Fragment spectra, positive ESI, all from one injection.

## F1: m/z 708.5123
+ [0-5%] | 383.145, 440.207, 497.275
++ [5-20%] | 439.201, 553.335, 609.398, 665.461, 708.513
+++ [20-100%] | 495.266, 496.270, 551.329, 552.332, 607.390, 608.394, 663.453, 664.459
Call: No annotation. Retention 11.8 min.

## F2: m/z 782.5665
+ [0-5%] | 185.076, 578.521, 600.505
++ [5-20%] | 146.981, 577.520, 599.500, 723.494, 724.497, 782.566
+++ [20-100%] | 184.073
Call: Ion formula C42H82NNaO8P+; adduct and structure open. Likely class: Glycerophospholipids. Estimated probability 0.97. Retention 13.1 min.
Peaks: 782.566: precursor; 723.494: C39H73NaO8P+ (C3H9N lost); 599.500: C37H68NaO4+ (C5H14NO4P lost); 146.981: C2H5NaO4P+

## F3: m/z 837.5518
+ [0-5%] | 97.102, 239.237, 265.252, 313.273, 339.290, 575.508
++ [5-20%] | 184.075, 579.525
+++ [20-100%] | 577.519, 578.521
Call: C43H82O13P+; most likely C43H81O13P as [M+H]+. No structure assigned. Likely class: Glycerophospholipids. Estimated probability 0.99. Retention 10.2 min.
Peaks: 577.519: C37H69O4+; 313.273: C19H37O3+; 265.252: C18H33O+

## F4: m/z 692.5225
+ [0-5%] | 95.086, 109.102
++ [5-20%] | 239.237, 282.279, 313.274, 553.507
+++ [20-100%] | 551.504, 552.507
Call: [M+H]+ of PE 32:0, C37H74NO8P (rule-based lipid annotation). Retention 10.3 min.
Peaks: 551.504: C35H67O4+ (C2H8NO4P lost); 313.274: C19H37O3+; 282.279: C18H36NO+; 239.237: C16H31O+

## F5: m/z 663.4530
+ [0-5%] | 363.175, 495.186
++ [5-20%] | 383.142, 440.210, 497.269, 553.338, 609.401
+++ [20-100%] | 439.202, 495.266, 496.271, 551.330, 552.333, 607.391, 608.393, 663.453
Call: Tris(2,4-di-tert-butylphenyl)phosphate, C42H63O4P, [M+H]+, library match (level 2). SMILES CC(C)(C)c1ccc(OP(=O)(Oc2ccc(C(C)(C)C)cc2C(C)(C)C)Oc2ccc(C(C)(C)C)cc2C(C)(C)C)c(C(C)(C)C)c1 No standard was run, so an isomer is possible. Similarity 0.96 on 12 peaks. May be an in-source fragment of F1. Retention 11.8 min.
Peaks: 663.453: precursor; 607.391: C38H56O4P+ (C4H8 lost); 551.330: C34H48O4P+ (C8H16 lost); 495.266: C30H40O4P+ (C12H24 lost); 440.210: C26H33O4P+•; 439.202: C26H32O4P+; 383.142: C22H24O4P+

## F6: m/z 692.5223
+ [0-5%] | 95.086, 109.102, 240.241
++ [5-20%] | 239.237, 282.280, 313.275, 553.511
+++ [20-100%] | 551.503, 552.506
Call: Fragments are those of a phosphatidylethanolamine. Mass fits PE 32:0, C37H74NO8P, as [M+H]+. Retention 10.4 min.
Peaks: 551.503: C35H67O4+ (C2H8NO4P lost); 313.275: C19H37O3+; 282.280: C18H36NO+; 239.237: C16H31O+

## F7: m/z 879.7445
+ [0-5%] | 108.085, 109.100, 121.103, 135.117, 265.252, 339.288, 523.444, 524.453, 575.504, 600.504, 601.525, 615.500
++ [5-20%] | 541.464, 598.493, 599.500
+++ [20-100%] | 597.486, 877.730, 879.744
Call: C57H99O6+; most likely C57H98O6 as [M+H]+. No structure assigned. Estimated probability 1.00. Retention 11.0 min.
Peaks: 879.744: precursor; 615.500: C39H67O5+; 598.493: C39H66O4+•; 597.486: C39H65O4+; 575.504: C37H67O4+; 541.464: C36H61O3+; 265.252: C18H33O+; 135.117: C10H15+

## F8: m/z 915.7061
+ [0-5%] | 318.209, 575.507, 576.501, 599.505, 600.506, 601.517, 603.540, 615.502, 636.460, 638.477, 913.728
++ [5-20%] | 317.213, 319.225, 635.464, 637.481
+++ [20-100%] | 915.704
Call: Unassigned. Retention 11.5 min.

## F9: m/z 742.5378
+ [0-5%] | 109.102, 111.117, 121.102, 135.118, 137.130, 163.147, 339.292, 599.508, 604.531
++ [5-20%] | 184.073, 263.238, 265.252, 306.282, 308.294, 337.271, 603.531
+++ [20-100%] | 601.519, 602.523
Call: Ion formula C41H77NO8P+; adduct and structure open. Likely class: Glycerophospholipids. Estimated probability 1.00. Retention 10.1 min.
Peaks: 601.519: C39H69O4+ (C2H8NO4P lost); 308.294: C20H38NO+; 265.252: C18H33O+; 263.238: C18H31O+; 184.073: C5H15NO4P+; 109.102: C8H13+

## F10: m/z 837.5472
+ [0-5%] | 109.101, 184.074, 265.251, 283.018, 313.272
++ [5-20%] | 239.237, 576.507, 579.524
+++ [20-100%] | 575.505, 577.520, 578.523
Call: C43H82O13P+; most likely C43H81O13P as [M+H]+. No structure assigned. Estimated probability 0.99. Retention 9.4 min.
Peaks: 577.520: C37H69O4+; 575.505: C37H67O4+; 239.237: C16H31O+

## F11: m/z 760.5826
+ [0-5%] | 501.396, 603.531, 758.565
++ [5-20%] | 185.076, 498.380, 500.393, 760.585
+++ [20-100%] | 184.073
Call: PC 34:1, C42H82NO8P, [M+H]+; phosphatidylcholine by its class-specific fragments. Sum composition; the individual chains are not resolved. Retention 11.1 min.
Peaks: 760.585: precursor; 184.073: C5H15NO4P+

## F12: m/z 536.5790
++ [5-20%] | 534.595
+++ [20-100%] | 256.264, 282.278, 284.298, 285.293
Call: Unassigned. Retention 12.7 min.

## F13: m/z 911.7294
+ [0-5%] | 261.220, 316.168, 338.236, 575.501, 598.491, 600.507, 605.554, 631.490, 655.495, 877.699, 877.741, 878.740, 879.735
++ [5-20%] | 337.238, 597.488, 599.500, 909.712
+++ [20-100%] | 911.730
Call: No annotation. Retention 10.7 min.

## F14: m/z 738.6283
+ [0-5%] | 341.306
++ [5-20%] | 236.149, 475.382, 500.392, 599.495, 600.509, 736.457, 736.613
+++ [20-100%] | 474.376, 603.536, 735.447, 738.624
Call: Unassigned. Retention 11.6 min.

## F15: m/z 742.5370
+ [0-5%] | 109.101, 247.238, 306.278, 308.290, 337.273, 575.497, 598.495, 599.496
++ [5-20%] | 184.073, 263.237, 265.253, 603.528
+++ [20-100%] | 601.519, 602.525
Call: Ion formula C41H77NO8P+; adduct and structure open. Estimated probability 1.00. Retention 10.1 min.
Peaks: 601.519: C39H69O4+ (C2H8NO4P lost); 265.253: C18H33O+; 263.237: C18H31O+; 184.073: C5H15NO4P+

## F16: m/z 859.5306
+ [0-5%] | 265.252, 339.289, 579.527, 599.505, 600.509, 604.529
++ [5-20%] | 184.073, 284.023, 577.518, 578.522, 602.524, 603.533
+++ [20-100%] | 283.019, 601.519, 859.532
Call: C43H81NaO13P+; most likely C43H81O13P as [M+Na]+. No structure assigned. Likely class: Glycerophospholipids. Estimated probability 0.94. Retention 9.6 min.
Peaks: 859.532: precursor; 283.019: C6H13NaO9P+; 265.252: C18H33O+

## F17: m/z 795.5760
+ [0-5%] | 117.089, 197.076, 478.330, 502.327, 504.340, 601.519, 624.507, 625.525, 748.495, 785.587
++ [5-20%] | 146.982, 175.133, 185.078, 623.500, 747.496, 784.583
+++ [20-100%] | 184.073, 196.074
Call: No confident match or formula. Retention 10.3 min.

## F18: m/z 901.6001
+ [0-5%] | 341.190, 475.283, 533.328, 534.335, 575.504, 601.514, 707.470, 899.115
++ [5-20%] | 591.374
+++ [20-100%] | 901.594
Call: Unassigned. Retention 11.1 min.

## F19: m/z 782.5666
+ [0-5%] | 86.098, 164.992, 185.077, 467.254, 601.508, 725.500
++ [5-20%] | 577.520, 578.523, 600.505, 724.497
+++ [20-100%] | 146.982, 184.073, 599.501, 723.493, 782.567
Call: Ion formula C42H82NNaO8P+; adduct and structure open. Likely class: Glycerophospholipids. Estimated probability 0.97. Retention 13.2 min.
Peaks: 782.567: precursor; 723.493: C39H73NaO8P+ (C3H9N lost); 577.520: C37H69O4+; 146.982: C2H5NaO4P+

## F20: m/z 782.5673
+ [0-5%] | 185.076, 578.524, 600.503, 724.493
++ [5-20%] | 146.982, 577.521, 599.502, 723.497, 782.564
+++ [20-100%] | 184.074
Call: Ion formula C42H82NNaO8P+; adduct and structure open. Estimated probability 0.97. Retention 12.8 min.
Peaks: 782.564: precursor; 723.497: C39H73NaO8P+ (C3H9N lost); 146.982: C2H5NaO4P+

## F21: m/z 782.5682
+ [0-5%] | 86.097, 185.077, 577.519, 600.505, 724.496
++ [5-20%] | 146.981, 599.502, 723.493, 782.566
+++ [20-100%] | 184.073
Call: Ion formula C42H82NNaO8P+; adduct and structure open. Likely class: Glycerophospholipids. Estimated probability 0.97. Retention 12.1 min.
Peaks: 782.566: precursor; 723.493: C39H73NaO8P+ (C3H9N lost); 146.981: C2H5NaO4P+

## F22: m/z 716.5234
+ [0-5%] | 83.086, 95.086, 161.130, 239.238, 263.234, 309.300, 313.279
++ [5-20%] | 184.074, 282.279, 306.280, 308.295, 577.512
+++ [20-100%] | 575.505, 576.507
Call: Ion formula C39H75NO8P+; adduct and structure open. Estimated probability 1.00. Retention 9.9 min.
Peaks: 575.505: C37H67O4+ (C2H8NO4P lost); 308.295: C20H38NO+; 306.280: C20H36NO+; 282.279: C18H36NO+; 239.238: C16H31O+; 184.074: C5H15NO4P+

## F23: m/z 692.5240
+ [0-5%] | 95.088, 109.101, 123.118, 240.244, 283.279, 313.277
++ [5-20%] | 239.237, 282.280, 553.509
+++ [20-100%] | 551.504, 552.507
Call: Fragments are those of a phosphatidylethanolamine. Mass fits PE 32:0, C37H74NO8P, as [M+H]+. Sum composition; the individual chains are not resolved. Retention 10.3 min.
Peaks: 551.504: C35H67O4+ (C2H8NO4P lost); 282.280: C18H36NO+; 239.237: C16H31O+

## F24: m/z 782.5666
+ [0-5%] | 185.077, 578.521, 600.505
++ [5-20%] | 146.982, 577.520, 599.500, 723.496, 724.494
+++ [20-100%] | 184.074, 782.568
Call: Ion formula C42H82NNaO8P+; adduct and structure open. Likely class: Glycerophospholipids. Estimated probability 0.97. Retention 12.3 min.
Peaks: 782.568: precursor; 723.496: C39H73NaO8P+ (C3H9N lost); 599.500: C37H68NaO4+ (C5H14NO4P lost); 577.520: C37H69O4+; 146.982: C2H5NaO4P+

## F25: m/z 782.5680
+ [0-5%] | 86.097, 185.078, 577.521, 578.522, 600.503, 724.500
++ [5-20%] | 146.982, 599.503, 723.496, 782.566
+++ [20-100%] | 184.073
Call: Ion formula C42H82NNaO8P+; adduct and structure open. Estimated probability 0.97. Retention 12.8 min.
Peaks: 782.566: precursor; 723.496: C39H73NaO8P+ (C3H9N lost); 146.982: C2H5NaO4P+

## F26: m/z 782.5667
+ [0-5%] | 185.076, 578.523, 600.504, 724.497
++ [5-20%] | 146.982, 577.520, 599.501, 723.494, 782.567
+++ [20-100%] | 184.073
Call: Ion formula C42H82NNaO8P+; adduct and structure open. Estimated probability 0.97. Retention 13.1 min.
Peaks: 782.567: precursor; 723.494: C39H73NaO8P+ (C3H9N lost); 577.520: C37H69O4+; 146.982: C2H5NaO4P+

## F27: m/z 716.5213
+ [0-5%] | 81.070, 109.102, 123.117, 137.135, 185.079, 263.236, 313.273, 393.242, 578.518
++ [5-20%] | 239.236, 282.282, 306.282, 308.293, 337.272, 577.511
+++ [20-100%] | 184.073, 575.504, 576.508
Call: Ion formula C39H75NO8P+; adduct and structure open. Estimated probability 1.00. Retention 9.9 min.
Peaks: 575.504: C37H67O4+ (C2H8NO4P lost); 308.293: C20H38NO+; 239.236: C16H31O+; 184.073: C5H15NO4P+

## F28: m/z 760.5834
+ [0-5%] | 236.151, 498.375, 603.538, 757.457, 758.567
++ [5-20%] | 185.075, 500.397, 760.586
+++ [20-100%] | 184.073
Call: Lipid: PC 34:1 (C42H82NO8P, [M+H]+). Only the total of carbons and double bonds is known. Retention 11.5 min.
Peaks: 760.586: precursor; 184.073: C5H15NO4P+

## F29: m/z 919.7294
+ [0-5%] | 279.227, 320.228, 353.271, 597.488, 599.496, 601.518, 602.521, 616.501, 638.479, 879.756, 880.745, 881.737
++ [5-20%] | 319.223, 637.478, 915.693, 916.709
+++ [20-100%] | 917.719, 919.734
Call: Not annotated. Retention 11.0 min.

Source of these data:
Source given for the study: food metagenome
Acquired on: maXis
This injection: extract: ethanol-water; method: C18 reverse phase, positive ESI, maXis Impact HD; material: food
Dataset: GFOP - Food - Plate1-26;28
Repository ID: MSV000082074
